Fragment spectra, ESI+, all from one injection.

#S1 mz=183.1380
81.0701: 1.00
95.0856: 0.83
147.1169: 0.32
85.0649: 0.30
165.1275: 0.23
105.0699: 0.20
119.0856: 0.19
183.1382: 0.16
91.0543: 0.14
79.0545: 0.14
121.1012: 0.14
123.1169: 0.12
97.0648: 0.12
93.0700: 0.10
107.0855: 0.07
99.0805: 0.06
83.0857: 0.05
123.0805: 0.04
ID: Fragments: 165.1275 C11H17O+, 147.1169 C11H15+, 105.0699 C8H9+, 95.0856 C7H11+, 85.0649 C5H9O+, 81.0701 C6H9+. Level 3: related to the [M+H-H2O]+ ion of 10-Hydroxydecanoic acid, O=C(O)CCCCCCCCCO, with +C (+12.0000 Da). (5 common, 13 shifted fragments) That gives C11H19O2+. The formula is firmer than the structure. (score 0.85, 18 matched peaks). Observed at 7.8 min.

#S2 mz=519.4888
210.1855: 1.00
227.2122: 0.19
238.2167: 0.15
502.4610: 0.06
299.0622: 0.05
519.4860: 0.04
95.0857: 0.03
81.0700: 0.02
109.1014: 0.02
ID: Peaks explained: 238.2167 C15H28NO+, 227.2122 C13H27N2O+, 210.1855 C13H24NO+. The ion is C33H63N2O2+. Estimated probability 0.97. Observed at 12.7 min.

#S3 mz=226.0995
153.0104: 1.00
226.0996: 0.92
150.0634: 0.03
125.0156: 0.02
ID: The ion is C12H17ClNO+. Class: Benzene and substituted derivatives. Estimated probability 1.00. Observed at 8.2 min.

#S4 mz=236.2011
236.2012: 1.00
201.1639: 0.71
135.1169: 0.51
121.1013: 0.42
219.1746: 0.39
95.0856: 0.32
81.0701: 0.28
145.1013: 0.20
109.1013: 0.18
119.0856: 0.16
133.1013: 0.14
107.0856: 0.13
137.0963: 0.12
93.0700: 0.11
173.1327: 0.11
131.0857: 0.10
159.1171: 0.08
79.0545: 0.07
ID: The ion is C15H26NO+. Estimated probability 1.00. Observed at 9.8 min.

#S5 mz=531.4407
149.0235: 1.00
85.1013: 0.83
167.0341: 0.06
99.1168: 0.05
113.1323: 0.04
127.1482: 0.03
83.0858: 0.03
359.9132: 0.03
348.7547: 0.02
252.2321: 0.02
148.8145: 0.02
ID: The ion is C34H59O4+. Class: Benzene and substituted derivatives. Estimated probability 0.94. Observed at 11.9 min.

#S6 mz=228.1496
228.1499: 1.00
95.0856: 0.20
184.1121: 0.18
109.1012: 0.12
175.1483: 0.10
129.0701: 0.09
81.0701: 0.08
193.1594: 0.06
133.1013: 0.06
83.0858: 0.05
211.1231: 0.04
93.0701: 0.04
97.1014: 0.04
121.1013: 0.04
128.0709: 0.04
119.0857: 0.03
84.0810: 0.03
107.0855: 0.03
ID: Tentative composition C14H18N3+. Estimated probability 0.77. Observed at 8.0 min.

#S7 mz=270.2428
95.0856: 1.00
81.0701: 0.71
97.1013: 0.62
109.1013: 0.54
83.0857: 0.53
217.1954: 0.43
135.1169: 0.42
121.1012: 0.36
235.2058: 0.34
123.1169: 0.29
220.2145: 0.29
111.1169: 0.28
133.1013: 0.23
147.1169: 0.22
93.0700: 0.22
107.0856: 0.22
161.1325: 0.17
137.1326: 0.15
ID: The ion is C16H32NO2+. Estimated probability 0.99. Observed at 10.5 min.

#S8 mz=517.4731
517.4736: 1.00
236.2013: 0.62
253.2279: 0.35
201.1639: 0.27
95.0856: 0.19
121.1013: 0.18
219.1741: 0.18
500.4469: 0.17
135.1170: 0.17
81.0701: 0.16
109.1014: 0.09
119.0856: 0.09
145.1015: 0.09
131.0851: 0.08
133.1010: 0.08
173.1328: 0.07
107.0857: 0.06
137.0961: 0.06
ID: Tentative composition C33H61N2O2+. Estimated probability 0.72. Observed at 12.2 min.

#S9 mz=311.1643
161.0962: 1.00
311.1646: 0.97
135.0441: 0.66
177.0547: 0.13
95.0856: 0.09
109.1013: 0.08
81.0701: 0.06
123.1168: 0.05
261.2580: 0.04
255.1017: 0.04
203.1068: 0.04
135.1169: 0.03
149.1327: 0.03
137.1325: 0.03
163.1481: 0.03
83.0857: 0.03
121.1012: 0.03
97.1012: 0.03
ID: Level 2: Avobenzone | C20H22O3 | [M+H]+ | COc1ccc(C(=O)CC(=O)c2ccc(C(C)(C)C)cc2)cc1. Belongs to Linear 1,3-diarylpropanoids. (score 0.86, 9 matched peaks). Observed at 11.1 min.

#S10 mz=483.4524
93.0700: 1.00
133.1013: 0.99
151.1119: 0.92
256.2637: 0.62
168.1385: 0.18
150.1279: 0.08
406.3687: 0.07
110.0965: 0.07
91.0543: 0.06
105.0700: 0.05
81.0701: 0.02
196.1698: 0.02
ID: The ion is C29H59N2O3+. Another ion of the same compound would help confirm this. Estimated probability 0.91. Observed at 11.8 min.

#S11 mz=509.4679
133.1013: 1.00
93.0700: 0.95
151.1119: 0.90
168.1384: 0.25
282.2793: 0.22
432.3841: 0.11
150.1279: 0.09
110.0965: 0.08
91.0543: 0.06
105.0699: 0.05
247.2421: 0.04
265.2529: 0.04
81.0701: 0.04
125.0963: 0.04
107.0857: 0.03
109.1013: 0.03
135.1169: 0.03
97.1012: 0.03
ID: The ion is C31H61N2O3+. Another ion of the same compound would help confirm this. Estimated probability 0.90. Observed at 11.9 min.

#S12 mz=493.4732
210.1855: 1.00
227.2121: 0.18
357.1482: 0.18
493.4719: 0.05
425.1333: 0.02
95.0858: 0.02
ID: Tentative composition C31H61N2O2+. Estimated probability 0.78. Observed at 12.7 min.

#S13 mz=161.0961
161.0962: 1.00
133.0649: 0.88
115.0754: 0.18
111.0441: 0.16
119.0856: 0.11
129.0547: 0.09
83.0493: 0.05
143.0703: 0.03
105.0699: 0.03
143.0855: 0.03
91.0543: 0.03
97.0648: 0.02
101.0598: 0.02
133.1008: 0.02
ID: The ion is C11H13O+. Estimated probability 0.99. Observed at 5.7 min.

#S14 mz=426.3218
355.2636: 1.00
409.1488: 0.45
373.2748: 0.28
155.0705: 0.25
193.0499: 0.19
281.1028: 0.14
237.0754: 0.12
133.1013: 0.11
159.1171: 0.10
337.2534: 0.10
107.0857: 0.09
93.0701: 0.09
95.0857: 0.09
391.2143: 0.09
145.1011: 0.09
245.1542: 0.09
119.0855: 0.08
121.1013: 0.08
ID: cholic acid, CC(CCC(=O)O)C1CCC2C3C(O)CC4CC(O)CCC4(C)C3CC(O)C12C or a close isomer (C24H40O5, [M+NH4]+). Class: Steroids and steroid derivatives. Estimated probability 0.93. Observed at 8.9 min.
Structure candidates for C24H40O5 [M+NH4]+, most likely first: cholic acid, CC(CCC(=O)O)C1CCC2C3C(O)CC4CC(O)CCC4(C)C3CC(O)C12C, p=16% | 3alpha,11beta,12beta-Trihydroxy-5beta-cholan-24-oic Acid, CC(CCC(=O)O)C1CCC2C3CCC4CC(O)CCC4(C)C3C(O)C(O)C12C, p=9% | CC(CCC(=O)O)C1C(O)CC2C3C(O)CC4CCCCC4(C)C3CC(O)C21C, p=9% | CC(CCC(=O)O)C1CCC2C3C(O)CC4CC(O)CCC4(C)C3C(O)CC12C, p=7% | CC(CCC(=O)O)C1CCC2(O)C3CCC4CC(O)CCC4(C)C3CC(O)C12C (in silico), p=3% | other, p=56%

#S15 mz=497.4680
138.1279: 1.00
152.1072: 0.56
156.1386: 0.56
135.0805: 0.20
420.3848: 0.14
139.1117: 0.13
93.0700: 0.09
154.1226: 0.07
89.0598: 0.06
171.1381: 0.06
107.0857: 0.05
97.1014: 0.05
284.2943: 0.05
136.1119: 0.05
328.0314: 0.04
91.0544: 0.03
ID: C30H61N2O3+ fits the precursor and fragments; [M+H]+ of C30H60N2O3. Structure not assigned. Observed at 12.3 min.

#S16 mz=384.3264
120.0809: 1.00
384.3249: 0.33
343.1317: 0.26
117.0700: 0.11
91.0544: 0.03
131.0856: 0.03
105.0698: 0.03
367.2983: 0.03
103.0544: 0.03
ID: Fragment formulas: 120.0809 C8H10N+, 117.0700 C9H9+. The ion is C26H42NO+. Estimated probability 0.99. Observed at 11.9 min.

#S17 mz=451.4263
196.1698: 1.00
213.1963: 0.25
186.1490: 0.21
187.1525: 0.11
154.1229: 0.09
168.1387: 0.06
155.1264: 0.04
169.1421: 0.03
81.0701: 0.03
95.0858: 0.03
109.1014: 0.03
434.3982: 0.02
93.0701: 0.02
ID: Tentative composition C28H55N2O2+. Estimated probability 0.70. Observed at 11.7 min.

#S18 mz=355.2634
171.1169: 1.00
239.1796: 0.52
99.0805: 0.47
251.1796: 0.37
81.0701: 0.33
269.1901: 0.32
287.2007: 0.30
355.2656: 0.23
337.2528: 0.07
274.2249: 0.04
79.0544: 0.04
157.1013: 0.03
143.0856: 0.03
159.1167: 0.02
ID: The ion is C24H35O2+. Estimated probability 1.00. Observed at 9.9 min.

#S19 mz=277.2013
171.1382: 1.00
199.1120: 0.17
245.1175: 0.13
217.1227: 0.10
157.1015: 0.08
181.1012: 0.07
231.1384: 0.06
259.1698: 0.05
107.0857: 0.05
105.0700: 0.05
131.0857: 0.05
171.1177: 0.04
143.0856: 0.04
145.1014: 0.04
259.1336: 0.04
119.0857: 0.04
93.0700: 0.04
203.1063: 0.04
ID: C14H29O5+; most likely C14H28O5 as [M+H]+. No structure assigned. Estimated probability 0.97. Observed at 8.9 min.
Structure candidates for C14H28O5 [M+H]+, most likely first: 2-[2-(2-hydroxyethoxy)ethoxy]ethyl octanoate, CCCCCCCC(=O)OCCOCCOCCO, p=18% | other, p=82%

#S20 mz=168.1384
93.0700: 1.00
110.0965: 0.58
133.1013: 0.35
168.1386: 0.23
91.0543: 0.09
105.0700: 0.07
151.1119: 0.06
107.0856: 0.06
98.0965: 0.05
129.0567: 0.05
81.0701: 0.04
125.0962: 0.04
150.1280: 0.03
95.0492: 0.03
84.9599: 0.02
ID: The ion is C10H18NO+. Estimated probability 1.00. Observed at 8.1 min.

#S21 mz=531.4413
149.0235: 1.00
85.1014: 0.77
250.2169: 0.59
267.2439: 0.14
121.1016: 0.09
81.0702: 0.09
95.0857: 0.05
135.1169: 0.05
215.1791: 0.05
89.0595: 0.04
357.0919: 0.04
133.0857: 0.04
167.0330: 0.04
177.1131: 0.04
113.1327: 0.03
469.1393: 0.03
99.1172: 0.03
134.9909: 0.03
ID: Assigned ions: 149.0235 C8H5O3+, 135.1169 C10H15+, 121.1016 C9H13+, 95.0857 C7H11+, 85.1014 C6H13+, 81.0702 C6H9+. The ion is C34H59O4+. Class: Benzene and substituted derivatives. Estimated probability 0.94. Observed at 12.5 min.

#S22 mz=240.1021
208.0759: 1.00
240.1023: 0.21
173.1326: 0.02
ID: C15H14NO2+; most likely C15H13NO2 as [M+H]+. No structure assigned. Estimated probability 0.91. Observed at 8.8 min.
Structure candidates for C15H13NO2 [M+H]+, most likely first: 3-methoxy-3-phenyl-2H-isoindol-1-one, COC1(c2ccccc2)NC(=O)c2ccccc21, p=21% | methyl 2-(benzylideneamino)benzoate, COC(=O)c1ccccc1N=Cc1ccccc1, p=4% | other, p=75%

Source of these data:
Source given for the study: environmental samples
Acquired on: Q Exactive
Study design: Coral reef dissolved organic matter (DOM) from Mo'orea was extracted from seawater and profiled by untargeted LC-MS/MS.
Setting: coral reef, Mo'orea
Method: Q Exactive LC-MS/MS, PPL extract
Material: seawater DOM (PPL extract)
Title: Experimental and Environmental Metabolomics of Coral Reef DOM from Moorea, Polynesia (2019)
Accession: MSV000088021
